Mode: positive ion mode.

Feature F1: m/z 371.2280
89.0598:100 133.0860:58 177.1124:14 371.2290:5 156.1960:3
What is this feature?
[M+H]+ of C16H34O9: Octaethylene glycol, OCCOCCOCCOCCOCCOCCOCCOCCO. Likely class: Organooxygen compounds. Observed at 3.6 min.
Chance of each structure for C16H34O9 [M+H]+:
0.92 Octaethylene glycol, OCCOCCOCCOCCOCCOCCOCCOCCO
0.08 none of these
Annotated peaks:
89.0598 C4H9O2+ (*CCOCCO)
133.0860 C6H13O3+ (*CCOCCOCCO)
177.1124 C8H17O4+ (*CCOCCOCCOCCO)
371.2290 C16H35O9+ precursor

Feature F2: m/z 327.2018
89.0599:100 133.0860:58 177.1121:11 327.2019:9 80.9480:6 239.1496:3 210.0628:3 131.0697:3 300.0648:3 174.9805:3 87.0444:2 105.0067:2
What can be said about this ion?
Ion formula C14H31O8+; adduct and structure open. Observed at 3.3 min.
Annotated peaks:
89.0599 C4H9O2+
133.0860 C6H13O3+
177.1121 C8H17O4+
327.2019 C14H31O8+ precursor

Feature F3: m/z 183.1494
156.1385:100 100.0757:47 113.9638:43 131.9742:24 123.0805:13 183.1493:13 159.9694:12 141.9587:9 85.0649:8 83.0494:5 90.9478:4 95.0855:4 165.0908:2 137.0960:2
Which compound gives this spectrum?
Ion C10H19N2O+, likely [M+H]+ of C10H18N2O; structure open. Observed at 5.8 min.
Annotated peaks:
83.0494 C5H7O+
85.0649 C5H9O+ loss of C5H10N2
95.0855 C7H11+ loss of C3H8N2O
100.0757 C5H10NO+ loss of C5H9N
156.1385 C9H18NO+ loss of HCN
183.1493 C10H19N2O+ precursor

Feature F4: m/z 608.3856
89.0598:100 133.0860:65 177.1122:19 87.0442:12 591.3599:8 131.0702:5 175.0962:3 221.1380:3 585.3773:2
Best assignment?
[M+NH4]+ of C26H54O14: HO-PEG13-OH, OCCOCCOCCOCCOCCOCCOCCOCCOCCOCCOCCOCCOCCO. Observed at 4.6 min.
Chance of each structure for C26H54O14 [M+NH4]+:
0.97 HO-PEG13-OH, OCCOCCOCCOCCOCCOCCOCCOCCOCCOCCOCCOCCOCCO
0.03 none of these
Annotated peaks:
87.0442 C4H7O2+
89.0598 C4H9O2+ (*CCOCCO)
131.0702 C6H11O3+
133.0860 C6H13O3+ (*CCOCCOCCO)
177.1122 C8H17O4+ (*CCOCCOCCOCCO)
591.3599 C26H55O14+ loss of NH3

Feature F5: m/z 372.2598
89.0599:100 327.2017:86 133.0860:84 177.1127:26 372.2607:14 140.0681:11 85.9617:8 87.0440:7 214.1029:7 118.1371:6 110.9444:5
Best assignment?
Ion C16H38NO8+, likely [M+NH4]+ of C16H34O8; structure open. Observed at 3.3 min.
Chance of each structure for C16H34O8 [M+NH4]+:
0.20 CCOCCOCCOCCOCCOCCOCCOCCO
0.80 none of these
Annotated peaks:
87.0440 C4H7O2+
89.0599 C4H9O2+
133.0860 C6H13O3+
177.1127 C8H17O4+
327.2017 C14H31O8+ loss of C2H7N
372.2607 C16H38NO8+ precursor

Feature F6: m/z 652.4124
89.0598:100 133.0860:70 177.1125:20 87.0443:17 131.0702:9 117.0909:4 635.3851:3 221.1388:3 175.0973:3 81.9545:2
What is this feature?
C28H58O15, [M+NH4]+: HO-PEG14-OH or an isomer (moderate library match). OCCOCCOCCOCCOCCOCCOCCOCCOCCOCCOCCOCCOCCOCCO. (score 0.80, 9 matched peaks). Observed at 4.7 min.
Annotated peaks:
87.0443 C4H7O2+
89.0598 C4H9O2+
117.0909 C6H13O2+
131.0702 C6H11O3+
133.0860 C6H13O3+
175.0973 C8H15O4+
177.1125 C8H17O4+
221.1388 C10H21O5+
635.3851 C28H59O15+ loss of NH3

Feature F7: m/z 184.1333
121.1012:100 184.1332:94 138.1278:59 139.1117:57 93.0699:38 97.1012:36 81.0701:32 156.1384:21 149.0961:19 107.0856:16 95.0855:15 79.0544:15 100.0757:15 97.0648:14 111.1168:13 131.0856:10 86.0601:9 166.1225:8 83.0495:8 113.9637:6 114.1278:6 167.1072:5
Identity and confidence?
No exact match. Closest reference: Sebacic acid, O=C(O)CCCCCCCCC(=O)O ([M+H-H2O]+ 185.1172), shifted by -0.9840 (+HN -O). Ion formula C10H18NO2+. The link is tentative. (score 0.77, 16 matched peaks). Observed at 5.0 min.
Annotated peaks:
79.0544 C6H7+
81.0701 C6H9+
83.0495 C5H7O+
93.0699 C7H9+ loss of C3H9NO2
95.0855 C7H11+ loss of C3H7NO2
97.0648 C6H9O+ loss of C4H9NO
97.1012 C7H13+ loss of C3H5NO2
107.0856 C8H11+ loss of C2H7NO2
111.1168 C8H15+ loss of C2H3NO2
121.1012 C9H13+ loss of CH5NO2
131.0856 C10H11+ loss of 2 H2O + NH3
138.1278 C9H16N+ loss of CH2O2
139.1117 C9H15O+ loss of CH3NO
149.0961 C10H13O+ loss of H2O + NH3
156.1384 C9H18NO+ loss of CO
166.1225 C10H16NO+ loss of H2O
167.1072 C10H15O2+ loss of NH3
184.1332 C10H18NO2+ precursor

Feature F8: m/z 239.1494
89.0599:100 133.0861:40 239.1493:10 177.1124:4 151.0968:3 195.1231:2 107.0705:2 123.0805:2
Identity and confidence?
Ion formula C10H23O6+; adduct and structure open. May be an in-source fragment. Observed at 2.3 min.
Annotated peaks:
89.0599 C4H9O2+
133.0861 C6H13O3+
239.1493 C10H23O6+ precursor

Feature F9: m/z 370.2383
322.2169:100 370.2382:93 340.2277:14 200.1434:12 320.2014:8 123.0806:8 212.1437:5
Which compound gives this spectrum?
Ion formula probably C23H32NO3+. Observed at 6.0 min.
Annotated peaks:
200.1434 C14H18N+
212.1437 C15H18N+
320.2014 C22H26NO+ loss of CH6O2
322.2169 C22H28NO+ loss of CH4O2
340.2277 C22H30NO2+ loss of CH2O
370.2382 C23H32NO3+ precursor

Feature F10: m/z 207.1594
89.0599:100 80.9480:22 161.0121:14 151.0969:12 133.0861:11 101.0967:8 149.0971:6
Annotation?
[M+H]+ of C10H22O4: Triethylene glycol monobutyl ether, CCCCOCCOCCOCCO. Observed at 5.3 min.
Chance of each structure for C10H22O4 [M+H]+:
0.94 Triethylene glycol monobutyl ether, CCCCOCCOCCOCCO
0.06 none of these
Annotated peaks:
89.0599 C4H9O2+ (*CCOCCO)
101.0967 C6H13O+ (*CCOCCCC)
133.0861 C6H13O3+ (*CCOCCOCCO)
151.0969 C6H15O4+ (*OCCOCCOCCO)

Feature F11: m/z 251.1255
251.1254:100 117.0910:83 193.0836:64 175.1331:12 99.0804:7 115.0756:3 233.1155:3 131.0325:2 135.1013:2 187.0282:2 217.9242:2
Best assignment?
Ion C12H20NaO4+, likely [M+Na]+ of C12H20O4; structure open. Observed at 4.6 min.
Annotated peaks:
99.0804 C6H11O+
117.0910 C6H13O2+
175.1331 C9H19O3+ loss of C3HNaO
193.0836 C9H14NaO3+ loss of C3H6O
251.1254 C12H20NaO4+ precursor

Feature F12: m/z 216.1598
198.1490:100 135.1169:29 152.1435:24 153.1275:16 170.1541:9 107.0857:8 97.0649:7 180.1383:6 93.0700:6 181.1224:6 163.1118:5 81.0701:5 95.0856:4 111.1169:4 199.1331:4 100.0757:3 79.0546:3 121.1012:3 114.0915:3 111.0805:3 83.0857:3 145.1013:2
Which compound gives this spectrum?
Ion C11H22NO3+, likely [M+H]+ of C11H21NO3; structure open. Observed at 5.8 min.
Chance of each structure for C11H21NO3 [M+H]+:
0.19 11-amino-11-oxoundecanoic acid, NC(=O)CCCCCCCCCC(=O)O (in silico)
0.03 11-amino-2-oxoundecanoic acid, NCCCCCCCCCC(=O)C(=O)O
0.78 none of these
Annotated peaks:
81.0701 C6H9+
93.0700 C7H9+
95.0856 C7H11+
97.0649 C6H9O+
107.0857 C8H11+
111.1169 C8H15+
135.1169 C10H15+ loss of CH7NO3
152.1435 C10H18N+ loss of CH2O2 + H2O
153.1275 C10H17O+ loss of CH5NO2
163.1118 C11H15O+ loss of 2 H2O + NH3
170.1541 C10H20NO+ loss of CH2O2
180.1383 C11H18NO+ loss of 2 H2O
181.1224 C11H17O2+ loss of H2O + NH3
198.1490 C11H20NO2+ loss of H2O

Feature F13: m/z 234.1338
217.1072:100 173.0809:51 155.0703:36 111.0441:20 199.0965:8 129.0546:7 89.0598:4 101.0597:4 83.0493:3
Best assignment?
Ion formula C10H20NO5+; adduct and structure open. Observed at 4.6 min.
Annotated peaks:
89.0598 C4H9O2+
101.0597 C5H9O2+
111.0441 C6H7O2+
129.0546 C6H9O3+
155.0703 C8H11O3+ loss of C2H9NO2
173.0809 C8H13O4+ loss of C2H7NO
199.0965 C10H15O4+ loss of H2O + NH3
217.1072 C10H17O5+ loss of NH3

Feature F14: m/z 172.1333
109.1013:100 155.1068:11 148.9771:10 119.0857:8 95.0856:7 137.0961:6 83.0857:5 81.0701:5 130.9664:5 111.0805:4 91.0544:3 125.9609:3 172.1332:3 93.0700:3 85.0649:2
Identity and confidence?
Ion formula C9H18NO2+; adduct and structure open. Observed at 4.3 min.
Annotated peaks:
81.0701 C6H9+ loss of C3H9NO2
83.0857 C6H11+ loss of C3H7NO2
95.0856 C7H11+ loss of C2H7NO2
109.1013 C8H13+ loss of CH5NO2
111.0805 C7H11O+ loss of C2H7NO
119.0857 C9H11+ loss of 2 H2O + NH3
137.0961 C9H13O+ loss of H2O + NH3
155.1068 C9H15O2+ loss of NH3
172.1332 C9H18NO2+ precursor

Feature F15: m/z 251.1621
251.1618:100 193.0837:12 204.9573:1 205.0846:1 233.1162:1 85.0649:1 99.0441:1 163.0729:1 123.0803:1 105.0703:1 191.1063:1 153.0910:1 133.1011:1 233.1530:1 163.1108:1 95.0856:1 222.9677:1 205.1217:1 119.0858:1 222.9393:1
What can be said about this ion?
Ion formula C13H24NaO3+; adduct and structure open. Observed at 5.7 min.
Annotated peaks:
85.0649 C5H9O+
95.0856 C7H11+
99.0441 C5H7O2+
105.0703 C8H9+
119.0858 C9H11+
133.1011 C10H13+
153.0910 C9H13O2+ loss of C4H11NaO
163.0729 C8H12NaO2+ loss of C5H12O
193.0837 C9H14NaO3+ loss of C4H10
251.1618 C13H24NaO3+ precursor

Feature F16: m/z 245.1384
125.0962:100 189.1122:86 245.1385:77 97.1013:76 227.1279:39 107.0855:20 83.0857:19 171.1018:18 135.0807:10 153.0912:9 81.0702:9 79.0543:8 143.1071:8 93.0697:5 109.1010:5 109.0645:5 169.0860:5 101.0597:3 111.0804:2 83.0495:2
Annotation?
Ion formula C12H21O5+; adduct and structure open. Observed at 5.0 min.
Annotated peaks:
79.0543 C6H7+
81.0702 C6H9+
83.0857 C6H11+
93.0697 C7H9+
97.1013 C7H13+
107.0855 C8H11+
109.0645 C7H9O+
109.1010 C8H13+
125.0962 C8H13O+
135.0807 C9H11O+
143.1071 C8H15O2+
153.0912 C9H13O2+ loss of C3H8O3
169.0860 C9H13O3+ loss of C3H8O2
171.1018 C9H15O3+ loss of C3H6O2
189.1122 C9H17O4+ loss of C3H4O
227.1279 C12H19O4+ loss of H2O
245.1385 C12H21O5+ precursor

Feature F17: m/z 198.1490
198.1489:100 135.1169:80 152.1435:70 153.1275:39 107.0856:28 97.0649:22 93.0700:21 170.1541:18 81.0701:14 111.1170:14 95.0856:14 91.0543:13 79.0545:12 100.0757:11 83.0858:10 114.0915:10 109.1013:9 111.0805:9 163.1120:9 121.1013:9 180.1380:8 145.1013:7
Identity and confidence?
Ion formula C11H20NO2+; adduct and structure open. Observed at 5.8 min.
Annotated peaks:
79.0545 C6H7+
81.0701 C6H9+
83.0858 C6H11+
91.0543 C7H7+
93.0700 C7H9+
95.0856 C7H11+
97.0649 C6H9O+
100.0757 C5H10NO+ loss of C6H10O
107.0856 C8H11+ loss of C3H9NO2
109.1013 C8H13+ loss of C3H7NO2
111.0805 C7H11O+ loss of C4H9NO
111.1170 C8H15+ loss of C3H5NO2
114.0915 C6H12NO+ loss of C5H8O
121.1013 C9H13+ loss of C2H7NO2
135.1169 C10H15+ loss of CH5NO2
145.1013 C11H13+ loss of 2 H2O + NH3
152.1435 C10H18N+ loss of CH2O2
153.1275 C10H17O+ loss of CH3NO
163.1120 C11H15O+ loss of H2O + NH3
170.1541 C10H20NO+ loss of CO
180.1380 C11H18NO+ loss of H2O
198.1489 C11H20NO2+ precursor

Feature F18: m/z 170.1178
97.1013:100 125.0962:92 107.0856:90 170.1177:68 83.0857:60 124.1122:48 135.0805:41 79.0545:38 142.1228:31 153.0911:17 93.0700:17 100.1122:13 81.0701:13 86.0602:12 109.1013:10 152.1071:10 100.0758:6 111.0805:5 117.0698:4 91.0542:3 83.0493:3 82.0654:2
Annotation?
Ion formula C9H16NO2+; adduct and structure open. Observed at 4.1 min.
Annotated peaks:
79.0545 C6H7+ loss of C3H9NO2
81.0701 C6H9+ loss of C3H7NO2
83.0857 C6H11+ loss of C3H5NO2
86.0602 C4H8NO+ loss of C5H8O
93.0700 C7H9+ loss of C2H7NO2
97.1013 C7H13+ loss of C2H3NO2
100.0758 C5H10NO+ loss of C4H6O
100.1122 C6H14N+ loss of C3H2O2
107.0856 C8H11+ loss of CH5NO2
109.1013 C8H13+ loss of CH3NO2
111.0805 C7H11O+ loss of C2H5NO
124.1122 C8H14N+ loss of CH2O2
125.0962 C8H13O+ loss of CH3NO
135.0805 C9H11O+ loss of H2O + NH3
142.1228 C8H16NO+ loss of CO
152.1071 C9H14NO+ loss of H2O
153.0911 C9H13O2+ loss of NH3
170.1177 C9H16NO2+ precursor

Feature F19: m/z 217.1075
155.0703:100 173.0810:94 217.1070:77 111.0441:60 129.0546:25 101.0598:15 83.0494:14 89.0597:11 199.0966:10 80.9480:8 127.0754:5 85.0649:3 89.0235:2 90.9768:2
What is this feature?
Ion formula C10H17O5+; adduct and structure open. Observed at 4.6 min.
Annotated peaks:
83.0494 C5H7O+
89.0597 C4H9O2+
101.0598 C5H9O2+
111.0441 C6H7O2+
127.0754 C7H11O2+ loss of C3H6O3
129.0546 C6H9O3+ loss of C4H8O2
155.0703 C8H11O3+ loss of C2H6O2
173.0810 C8H13O4+ loss of C2H4O
199.0966 C10H15O4+ loss of H2O
217.1070 C10H17O5+ precursor

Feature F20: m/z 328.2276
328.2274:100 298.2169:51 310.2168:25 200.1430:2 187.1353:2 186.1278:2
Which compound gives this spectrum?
Ion formula C21H30NO2+; adduct and structure open. Observed at 5.5 min.
Annotated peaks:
200.1430 C14H18N+
298.2169 C20H28NO+ loss of CH2O
310.2168 C21H28NO+ loss of H2O
328.2274 C21H30NO2+ precursor

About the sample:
Study organism: Coral
Mass spectrometer: Q Exactive
Dataset: Coral Organelles
